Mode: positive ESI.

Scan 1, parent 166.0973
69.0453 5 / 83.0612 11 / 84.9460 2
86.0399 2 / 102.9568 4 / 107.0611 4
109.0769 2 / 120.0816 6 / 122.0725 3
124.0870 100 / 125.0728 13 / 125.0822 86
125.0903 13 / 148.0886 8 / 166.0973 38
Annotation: Likely formula C8H11N3O ([M+H]+, ion C8H12N3O+). Observed at 7.2 min.
Candidates for C8H11N3O [M+H]+, with the chance of each: N-(2,5-dimethylpyrimidin-4-yl)acetamide, CC(=O)Nc1nc(C)ncc1C (in silico) 9%; CC(=O)Nc1cnc(C)nc1C (in silico) 4%; CC(=O)Nc1nc(C)cnc1C (in silico) 4%; something else 83%
Assigned peaks: m/z 166.0973 precursor; m/z 124.0870 C6H10N3+; m/z 107.0611 C6H7N2+; m/z 83.0612 C4H7N2+; m/z 69.0453 C3H5N2+

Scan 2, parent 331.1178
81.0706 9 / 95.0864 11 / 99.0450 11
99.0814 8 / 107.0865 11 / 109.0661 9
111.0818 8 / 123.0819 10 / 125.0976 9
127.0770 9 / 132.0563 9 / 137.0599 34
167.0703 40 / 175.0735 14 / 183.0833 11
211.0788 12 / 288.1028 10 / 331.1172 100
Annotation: Composition C18H19O6+; not identified further. Observed at 3.8 min.
Assigned peaks: m/z 331.1172 precursor; m/z 167.0703 C9H11O3+; m/z 137.0599 C8H9O2+; m/z 111.0818 C7H11O+; m/z 109.0661 C7H9O+; m/z 107.0865 C8H11+; m/z 99.0814 C6H11O+; m/z 99.0450 C5H7O2+; m/z 95.0864 C7H11+; m/z 81.0706 C6H9+

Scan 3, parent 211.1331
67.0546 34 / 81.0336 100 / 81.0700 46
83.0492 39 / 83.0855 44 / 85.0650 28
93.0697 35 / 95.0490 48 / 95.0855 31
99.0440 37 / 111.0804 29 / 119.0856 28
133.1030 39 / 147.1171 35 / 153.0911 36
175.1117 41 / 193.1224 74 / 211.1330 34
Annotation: Composition C12H19O3+; not identified further. Observed at 4.0 min.
Assigned peaks: m/z 211.1330 precursor; m/z 193.1224 C12H17O2+; m/z 175.1117 C12H15O+; m/z 153.0911 C9H13O2+; m/z 147.1171 C11H15+; m/z 119.0856 C9H11+; m/z 111.0804 C7H11O+; m/z 99.0440 C5H7O2+; m/z 95.0855 C7H11+; m/z 95.0490 C6H7O+; m/z 93.0697 C7H9+; m/z 85.0650 C5H9O+; m/z 83.0855 C6H11+; m/z 83.0492 C5H7O+; m/z 81.0700 C6H9+; m/z 81.0336 C5H5O+; m/z 67.0546 C5H7+

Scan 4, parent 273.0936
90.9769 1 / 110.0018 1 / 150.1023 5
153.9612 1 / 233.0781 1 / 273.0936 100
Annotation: No confident match or formula. Observed at 7.0 min.

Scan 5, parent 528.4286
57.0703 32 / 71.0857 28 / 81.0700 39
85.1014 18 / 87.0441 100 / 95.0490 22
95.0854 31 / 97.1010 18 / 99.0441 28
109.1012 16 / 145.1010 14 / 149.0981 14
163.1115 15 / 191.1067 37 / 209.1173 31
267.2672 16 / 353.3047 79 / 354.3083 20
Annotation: Likely formula C30H54O6 ([M+NH4]+, ion C30H58NO6+). Observed at 5.8 min.
Assigned peaks: m/z 353.3047 C22H41O3+; m/z 267.2672 C18H35O+; m/z 209.1173 C12H17O3+; m/z 191.1067 C12H15O2+; m/z 163.1115 C11H15O+; m/z 145.1010 C11H13+; m/z 109.1012 C8H13+; m/z 99.0441 C5H7O2+; m/z 97.1010 C7H13+; m/z 95.0854 C7H11+; m/z 95.0490 C6H7O+; m/z 87.0441 C4H7O2+; m/z 85.1014 C6H13+; m/z 81.0700 C6H9+; m/z 71.0857 C5H11+; m/z 57.0703 C4H9+

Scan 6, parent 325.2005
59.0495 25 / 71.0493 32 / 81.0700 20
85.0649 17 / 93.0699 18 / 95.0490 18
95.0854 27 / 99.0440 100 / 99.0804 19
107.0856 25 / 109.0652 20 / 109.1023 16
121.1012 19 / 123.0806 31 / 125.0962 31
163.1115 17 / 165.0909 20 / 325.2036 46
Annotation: Composition C18H29O5+; not identified further. Observed at 3.8 min.
Assigned peaks: m/z 325.2036 precursor; m/z 165.0909 C10H13O2+; m/z 163.1115 C11H15O+; m/z 121.1012 C9H13+; m/z 109.1023 C8H13+; m/z 109.0652 C7H9O+; m/z 107.0856 C8H11+; m/z 99.0804 C6H11O+; m/z 99.0440 C5H7O2+; m/z 95.0854 C7H11+; m/z 95.0490 C6H7O+; m/z 93.0699 C7H9+; m/z 85.0649 C5H9O+; m/z 81.0700 C6H9+; m/z 71.0493 C4H7O+; m/z 59.0495 C3H7O+

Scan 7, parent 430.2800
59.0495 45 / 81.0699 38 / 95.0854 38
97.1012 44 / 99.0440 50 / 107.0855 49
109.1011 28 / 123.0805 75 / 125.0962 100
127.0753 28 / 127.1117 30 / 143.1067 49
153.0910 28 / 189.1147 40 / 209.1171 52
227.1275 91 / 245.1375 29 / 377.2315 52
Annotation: Composition C22H40NO7+; not identified further. Observed at 3.6 min.
Assigned peaks: m/z 377.2315 C22H33O5+; m/z 245.1375 C12H21O5+; m/z 227.1275 C12H19O4+; m/z 209.1171 C12H17O3+; m/z 153.0910 C9H13O2+; m/z 143.1067 C8H15O2+; m/z 127.1117 C8H15O+; m/z 127.0753 C7H11O2+; m/z 109.1011 C8H13+; m/z 107.0855 C8H11+; m/z 99.0440 C5H7O2+; m/z 97.1012 C7H13+; m/z 95.0854 C7H11+; m/z 81.0699 C6H9+; m/z 59.0495 C3H7O+

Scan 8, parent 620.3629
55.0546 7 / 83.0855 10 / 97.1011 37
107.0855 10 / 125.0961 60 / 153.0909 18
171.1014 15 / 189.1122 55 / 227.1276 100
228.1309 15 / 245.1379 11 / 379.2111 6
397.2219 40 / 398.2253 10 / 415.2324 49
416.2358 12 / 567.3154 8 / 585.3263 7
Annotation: Best ion formula, uncertain: C30H54NO12+. Observed at 4.8 min.
Assigned peaks: m/z 585.3263 C30H49O11+; m/z 567.3154 C30H47O10+; m/z 415.2324 C21H35O8+; m/z 397.2219 C21H33O7+; m/z 245.1379 C12H21O5+; m/z 227.1276 C12H19O4+; m/z 189.1122 C9H17O4+; m/z 171.1014 C9H15O3+; m/z 153.0909 C9H13O2+; m/z 107.0855 C8H11+; m/z 97.1011 C7H13+; m/z 83.0855 C6H11+; m/z 55.0546 C4H7+

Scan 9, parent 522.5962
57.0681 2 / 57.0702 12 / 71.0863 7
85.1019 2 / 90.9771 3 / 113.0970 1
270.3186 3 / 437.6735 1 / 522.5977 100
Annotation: Composition C36H76N+; not identified further. Likely class: Organonitrogen compounds. Observed at 6.0 min.
Assigned peaks: m/z 522.5977 precursor; m/z 85.1019 C6H13+; m/z 71.0863 C5H11+; m/z 57.0702 C4H9+

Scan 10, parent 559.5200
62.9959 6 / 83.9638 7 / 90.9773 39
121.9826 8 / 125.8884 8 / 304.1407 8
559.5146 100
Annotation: Not annotated. Observed at 6.3 min.

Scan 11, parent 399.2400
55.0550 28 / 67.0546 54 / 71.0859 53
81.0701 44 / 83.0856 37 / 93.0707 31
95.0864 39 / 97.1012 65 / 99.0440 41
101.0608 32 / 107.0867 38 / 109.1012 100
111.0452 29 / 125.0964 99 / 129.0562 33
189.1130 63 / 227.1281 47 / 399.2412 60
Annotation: Composition C21H35O7+; not identified further. Observed at 4.5 min.
Assigned peaks: m/z 399.2412 precursor; m/z 227.1281 C12H19O4+; m/z 189.1130 C9H17O4+; m/z 111.0452 C6H7O2+; m/z 109.1012 C8H13+; m/z 107.0867 C8H11+; m/z 101.0608 C5H9O2+; m/z 99.0440 C5H7O2+; m/z 97.1012 C7H13+; m/z 95.0864 C7H11+; m/z 93.0707 C7H9+; m/z 83.0856 C6H11+; m/z 81.0701 C6H9+; m/z 71.0859 C5H11+; m/z 67.0546 C5H7+; m/z 55.0550 C4H7+

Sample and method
Organism or sample type: Homo sapiens
Mass spectrometer: Q Exactive
Study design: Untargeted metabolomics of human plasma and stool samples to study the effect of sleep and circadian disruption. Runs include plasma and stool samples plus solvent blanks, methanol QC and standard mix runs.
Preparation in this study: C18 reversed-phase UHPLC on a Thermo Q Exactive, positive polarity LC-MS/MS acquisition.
Method: C18 RP-UHPLC, positive mode, Q Exactive
Material: feces
Data set: ONR HumanStudy
